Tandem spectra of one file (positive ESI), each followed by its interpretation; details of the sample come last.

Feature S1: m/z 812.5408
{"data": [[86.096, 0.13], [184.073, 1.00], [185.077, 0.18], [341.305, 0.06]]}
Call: Ion formula C44H79NO10P+; adduct and structure open. Likely class: Glycerophospholipids. Confidence 0.97. tR 6.9 min.
Peak formulas, by exact mass: m/z 86.096 C5H12N+ | m/z 184.073 C5H15NO4P+ | m/z 341.305 C21H41O3+

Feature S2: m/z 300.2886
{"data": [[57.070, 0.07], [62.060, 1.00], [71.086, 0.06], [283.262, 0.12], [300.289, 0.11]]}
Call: Putatively Palmitoylethanolamide (C18H37NO2, [M+H]+): CCCCCCCCCCCCCCCC(=O)NCCO Chain isomers are possible. Compound class: Carboximidic acids and derivatives. tR 7.2 min.
Peak formulas, by exact mass: m/z 57.070 C4H9+ | m/z 62.060 C2H8NO+ | m/z 71.086 C5H11+ | m/z 283.262 C18H35O2+ (NH3 lost) | m/z 300.289 precursor

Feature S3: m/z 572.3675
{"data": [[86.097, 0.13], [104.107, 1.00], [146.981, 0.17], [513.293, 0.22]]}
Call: Likely formula C28H56NO7P ([M+Na]+, ion C28H56NNaO7P+). Likely class: Glycerophospholipids. Confidence 0.98. tR 7.0 min.
Peak formulas, by exact mass: m/z 86.097 C5H12N+ | m/z 104.107 C5H14NO+ | m/z 146.981 C2H5NaO4P+ | m/z 513.293 C25H47NaO7P+ (C3H9N lost)

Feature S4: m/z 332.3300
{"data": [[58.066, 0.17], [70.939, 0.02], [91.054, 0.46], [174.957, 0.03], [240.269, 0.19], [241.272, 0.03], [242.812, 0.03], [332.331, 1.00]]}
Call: Benzyl-dimethyl-tetradecylammonium, CCCCCCCCCCCCCC[N+](C)(C)Cc1ccccc1 or a close isomer (C23H42N, [M]+). Likely class: Benzene and substituted derivatives. Confidence 0.96. tR 7.0 min.
Peak formulas, by exact mass: m/z 58.066 C3H8N+ | m/z 91.054 C7H7+ | m/z 240.269 C16H34N+ (C7H8 lost) | m/z 332.331 precursor
Structure candidates for C23H42N [M]+, most likely first: Benzyl-dimethyl-tetradecylammonium, CCCCCCCCCCCCCC[N+](C)(C)Cc1ccccc1 0.96 | none of these 0.04

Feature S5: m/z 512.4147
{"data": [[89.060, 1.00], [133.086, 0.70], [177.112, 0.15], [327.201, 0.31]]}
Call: Likely formula C26H54O8 ([M+NH4]+, ion C26H58NO8+). Likely class: Organooxygen compounds. Confidence 0.96. tR 7.0 min.
Peak formulas, by exact mass: m/z 89.060 C4H9O2+ | m/z 133.086 C6H13O3+ | m/z 177.112 C8H17O4+ | m/z 327.201 C14H31O8+
Structure candidates for C26H54O8 [M+NH4]+, most likely first: Dodecylheptaglycol, CCCCCCCCCCCCOCCOCCOCCOCCOCCOCCOCCO 0.30 | CCCCCCCCCCC(C)OCCOCCOCCOCCOCCOCCOCCO (in silico) 0.05 | none of these 0.65

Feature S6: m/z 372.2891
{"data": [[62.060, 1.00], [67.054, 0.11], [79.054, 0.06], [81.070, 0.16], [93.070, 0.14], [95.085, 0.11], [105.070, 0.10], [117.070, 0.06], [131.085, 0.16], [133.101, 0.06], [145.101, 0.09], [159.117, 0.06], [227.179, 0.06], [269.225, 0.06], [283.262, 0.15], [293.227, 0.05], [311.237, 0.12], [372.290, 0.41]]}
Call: NAE 22:6, C24H37NO2, [M+H]+; N-acylethanolamine by its class-specific fragments. tR 7.0 min.
Peak formulas, by exact mass: m/z 62.060 C2H8NO+ | m/z 67.054 C5H7+ | m/z 79.054 C6H7+ | m/z 81.070 C6H9+ | m/z 93.070 C7H9+ | m/z 95.085 C7H11+ | m/z 105.070 C8H9+ | m/z 117.070 C9H9+ | m/z 131.085 C10H11+ | m/z 133.101 C10H13+ | m/z 145.101 C11H13+ | m/z 159.117 C12H15+ | m/z 227.179 C17H23+ | m/z 269.225 C20H29+ | m/z 283.262 C18H35O2+ (C6H3N lost) | m/z 311.237 C22H31O+ (C2H7NO lost) | m/z 372.290 precursor

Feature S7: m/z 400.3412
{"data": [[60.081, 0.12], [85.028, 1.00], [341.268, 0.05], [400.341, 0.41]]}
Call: Ion formula C23H46NO4+; adduct and structure open. Likely class: Fatty Acyls. Confidence 1.00. tR 6.7 min.
Peak formulas, by exact mass: m/z 60.081 C3H10N+ | m/z 85.028 C4H5O2+ | m/z 341.268 C20H37O4+ (C3H9N lost) | m/z 400.341 precursor

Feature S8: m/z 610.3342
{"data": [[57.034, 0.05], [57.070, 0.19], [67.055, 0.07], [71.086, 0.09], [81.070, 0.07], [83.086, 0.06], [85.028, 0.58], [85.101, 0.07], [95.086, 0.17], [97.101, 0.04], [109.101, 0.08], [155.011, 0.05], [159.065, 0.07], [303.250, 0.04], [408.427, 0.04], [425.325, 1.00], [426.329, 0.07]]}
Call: Ion formula C28H53NO11P+; adduct and structure open. Likely class: Glycerophospholipids. Confidence 0.98. tR 7.0 min.
Peak formulas, by exact mass: m/z 57.034 C3H5O+ | m/z 57.070 C4H9+ | m/z 67.055 C5H7+ | m/z 71.086 C5H11+ | m/z 81.070 C6H9+ | m/z 83.086 C6H11+ | m/z 85.028 C4H5O2+ | m/z 85.101 C6H13+ | m/z 95.086 C7H11+ | m/z 97.101 C7H13+ | m/z 109.101 C8H13+ | m/z 155.011 C3H8O5P+ | m/z 159.065 C7H11O4+ | m/z 425.325 C25H45O5+

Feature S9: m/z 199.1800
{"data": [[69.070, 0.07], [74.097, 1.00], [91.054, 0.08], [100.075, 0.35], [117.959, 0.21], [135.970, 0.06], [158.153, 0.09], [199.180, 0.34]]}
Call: Likely formula C11H22N2O ([M+H]+, ion C11H23N2O+). Likely class: Organic carbonic acids and derivatives. Confidence 0.94. tR 7.2 min.
Peak formulas, by exact mass: m/z 69.070 C5H9+ | m/z 74.097 C4H12N+ | m/z 91.054 C7H7+ | m/z 100.075 C5H10NO+ (C6H13N lost) | m/z 158.153 C9H20NO+ (C2H3N lost) | m/z 199.180 precursor
Structure candidates for C11H22N2O [M+H]+, most likely first: 3-cyclohexyl-1,1-diethylurea, CCN(CC)C(=O)NC1CCCCC1 0.38 | none of these 0.62

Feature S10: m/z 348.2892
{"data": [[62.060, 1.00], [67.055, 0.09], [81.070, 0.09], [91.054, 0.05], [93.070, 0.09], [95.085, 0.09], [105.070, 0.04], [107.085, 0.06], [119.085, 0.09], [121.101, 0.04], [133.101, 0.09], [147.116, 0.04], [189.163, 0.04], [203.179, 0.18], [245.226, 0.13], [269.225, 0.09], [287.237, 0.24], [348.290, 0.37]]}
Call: Lipid: NAE 20:4 (C22H37NO2, [M+H]+). Double-bond position and branching are not determined. tR 7.0 min.
Peak formulas, by exact mass: m/z 62.060 C2H8NO+ | m/z 67.055 C5H7+ | m/z 81.070 C6H9+ | m/z 91.054 C7H7+ | m/z 93.070 C7H9+ | m/z 95.085 C7H11+ | m/z 105.070 C8H9+ | m/z 107.085 C8H11+ | m/z 119.085 C9H11+ | m/z 121.101 C9H13+ | m/z 133.101 C10H13+ | m/z 147.116 C11H15+ | m/z 203.179 C15H23+ | m/z 245.226 C18H29+ | m/z 269.225 C20H29+ (C2H9NO2 lost) | m/z 287.237 C20H31O+ (C2H7NO lost) | m/z 348.290 precursor

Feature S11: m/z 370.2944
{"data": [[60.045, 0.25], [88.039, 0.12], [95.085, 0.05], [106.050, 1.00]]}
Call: Ion formula C21H40NO4+; adduct and structure open. Likely class: Carboxylic acids and derivatives. Confidence 1.00. tR 7.1 min.
Peak formulas, by exact mass: m/z 60.045 C2H6NO+ | m/z 88.039 C3H6NO2+ | m/z 95.085 C7H11+ | m/z 106.050 C3H8NO3+

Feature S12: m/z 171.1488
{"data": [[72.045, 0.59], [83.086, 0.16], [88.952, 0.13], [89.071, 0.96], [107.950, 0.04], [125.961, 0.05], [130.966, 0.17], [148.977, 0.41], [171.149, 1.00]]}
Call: Ion formula C9H19N2O+; adduct and structure open. Confidence 0.96. tR 6.6 min.
Peak formulas, by exact mass: m/z 72.045 C3H6NO+ (C6H13N lost) | m/z 83.086 C6H11+ (C3H8N2O lost) | m/z 89.071 C3H9N2O+ (C6H10 lost) | m/z 171.149 precursor
Structure candidates for C9H18N2O [M+H]+, most likely first: 3-Cyclohexyl-1,1-dimethylurea, CN(C)C(=O)NC1CCCCC1 0.38 | none of these 0.62

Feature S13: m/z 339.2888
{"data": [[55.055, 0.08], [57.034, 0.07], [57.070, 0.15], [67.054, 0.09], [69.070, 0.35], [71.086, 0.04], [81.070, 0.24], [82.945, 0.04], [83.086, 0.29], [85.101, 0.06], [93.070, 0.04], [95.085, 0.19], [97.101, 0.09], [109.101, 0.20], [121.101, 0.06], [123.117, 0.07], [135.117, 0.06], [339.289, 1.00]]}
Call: Likely formula C21H40O4 ([M+H-H2O]+, ion C21H39O3+). Likely class: Glycerolipids. Confidence 0.96. tR 7.1 min.
Peak formulas, by exact mass: m/z 55.055 C4H7+ | m/z 57.034 C3H5O+ | m/z 57.070 C4H9+ | m/z 67.054 C5H7+ | m/z 69.070 C5H9+ | m/z 71.086 C5H11+ | m/z 81.070 C6H9+ | m/z 83.086 C6H11+ | m/z 85.101 C6H13+ | m/z 93.070 C7H9+ | m/z 95.085 C7H11+ | m/z 97.101 C7H13+ | m/z 109.101 C8H13+ | m/z 121.101 C9H13+ | m/z 123.117 C9H15+ | m/z 135.117 C10H15+ | m/z 339.289 precursor

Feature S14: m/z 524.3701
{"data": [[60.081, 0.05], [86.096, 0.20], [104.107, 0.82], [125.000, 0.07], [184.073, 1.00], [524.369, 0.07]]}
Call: LPC 18:0, C26H54NO7P, [M+H]+; lysophosphatidylcholine by its class-specific fragments. tR 6.8 min.
Peak formulas, by exact mass: m/z 60.081 C3H10N+ | m/z 86.096 C5H12N+ | m/z 104.107 C5H14NO+ | m/z 125.000 C2H6O4P+ | m/z 184.073 C5H15NO4P+ | m/z 524.369 precursor

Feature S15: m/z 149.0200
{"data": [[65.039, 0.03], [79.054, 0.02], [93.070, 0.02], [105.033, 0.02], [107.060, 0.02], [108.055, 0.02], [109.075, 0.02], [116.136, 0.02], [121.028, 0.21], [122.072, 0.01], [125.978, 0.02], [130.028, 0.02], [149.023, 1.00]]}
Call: Ion formula C8H5O3+; adduct and structure open. Confidence 0.92. tR 6.7 min.
Peak formulas, by exact mass: m/z 65.039 C5H5+ (C3O3 lost) | m/z 105.033 C7H5O+ (CO2 lost) | m/z 121.028 C7H5O2+ (CO lost) | m/z 149.023 precursor

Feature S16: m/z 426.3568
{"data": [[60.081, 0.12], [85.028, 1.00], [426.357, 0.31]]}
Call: Ion formula C25H48NO4+; adduct and structure open. Likely class: Fatty Acyls. Confidence 1.00. tR 6.9 min.
Peak formulas, by exact mass: m/z 60.081 C3H10N+ | m/z 85.028 C4H5O2+ | m/z 426.357 precursor

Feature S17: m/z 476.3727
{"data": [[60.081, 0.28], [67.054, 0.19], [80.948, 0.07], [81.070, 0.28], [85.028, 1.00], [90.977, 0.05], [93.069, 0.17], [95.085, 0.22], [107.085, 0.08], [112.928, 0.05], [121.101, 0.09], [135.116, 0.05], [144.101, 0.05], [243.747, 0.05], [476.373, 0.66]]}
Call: Ion formula C29H50NO4+; adduct and structure open. Likely class: Fatty Acyls. Confidence 1.00. tR 7.0 min.
Peak formulas, by exact mass: m/z 60.081 C3H10N+ | m/z 67.054 C5H7+ | m/z 81.070 C6H9+ | m/z 85.028 C4H5O2+ | m/z 93.069 C7H9+ | m/z 95.085 C7H11+ | m/z 107.085 C8H11+ | m/z 121.101 C9H13+ | m/z 135.116 C10H15+ | m/z 144.101 C7H14NO2+ | m/z 476.373 precursor

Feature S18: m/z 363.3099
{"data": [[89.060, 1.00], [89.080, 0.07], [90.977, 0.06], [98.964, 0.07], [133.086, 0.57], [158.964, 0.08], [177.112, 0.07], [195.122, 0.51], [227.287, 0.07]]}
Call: Likely formula C20H42O5 ([M+H]+, ion C20H43O5+). Likely class: Organooxygen compounds. Confidence 0.96. tR 7.0 min.
Peak formulas, by exact mass: m/z 195.122 C8H19O5+
Structure candidates for C20H42O5 [M+H]+, most likely first: 3,6,9,12-Tetraoxatetracosan-1-ol, CCCCCCCCCCCCOCCOCCOCCOCCO 0.30 | 2-[2-[2-(2-dodecan-2-yloxyethoxy)ethoxy]ethoxy]ethanol, CCCCCCCCCCC(C)OCCOCCOCCOCCO 0.08 | none of these 0.62

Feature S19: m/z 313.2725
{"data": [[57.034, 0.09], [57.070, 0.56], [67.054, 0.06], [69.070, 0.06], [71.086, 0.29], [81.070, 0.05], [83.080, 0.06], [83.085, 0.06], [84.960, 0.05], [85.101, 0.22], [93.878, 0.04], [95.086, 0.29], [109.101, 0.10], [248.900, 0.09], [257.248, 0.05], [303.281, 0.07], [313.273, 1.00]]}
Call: Ion formula C19H37O3+; adduct and structure open. Likely class: Glycerolipids. Confidence 1.00. tR 6.9 min.
Peak formulas, by exact mass: m/z 57.034 C3H5O+ | m/z 57.070 C4H9+ | m/z 67.054 C5H7+ | m/z 69.070 C5H9+ | m/z 71.086 C5H11+ | m/z 81.070 C6H9+ | m/z 83.085 C6H11+ | m/z 85.101 C6H13+ | m/z 95.086 C7H11+ | m/z 109.101 C8H13+ | m/z 313.273 precursor

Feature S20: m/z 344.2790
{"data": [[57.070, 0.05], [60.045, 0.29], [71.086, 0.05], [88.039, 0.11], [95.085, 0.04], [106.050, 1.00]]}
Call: Putatively Ser-C16:0 (C19H37NO4, [M+H]+): CCCCCCCCCCCCCCCC(=O)NC(CO)C(=O)O The spectrum does not place double bonds or branches. tR 6.9 min.
Peak formulas, by exact mass: m/z 57.070 C4H9+ | m/z 60.045 C2H6NO+ | m/z 71.086 C5H11+ | m/z 88.039 C3H6NO2+ | m/z 95.085 C7H11+ | m/z 106.050 C3H8NO3+

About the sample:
Organism or sample type: Mus musculus
MS platform: Q Exactive
Preparation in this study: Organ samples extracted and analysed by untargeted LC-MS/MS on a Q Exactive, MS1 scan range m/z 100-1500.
Sample: sex: female; material: brain
Data set: ABX 3D Mouse Plates 22-28
Tags: 3DMouse
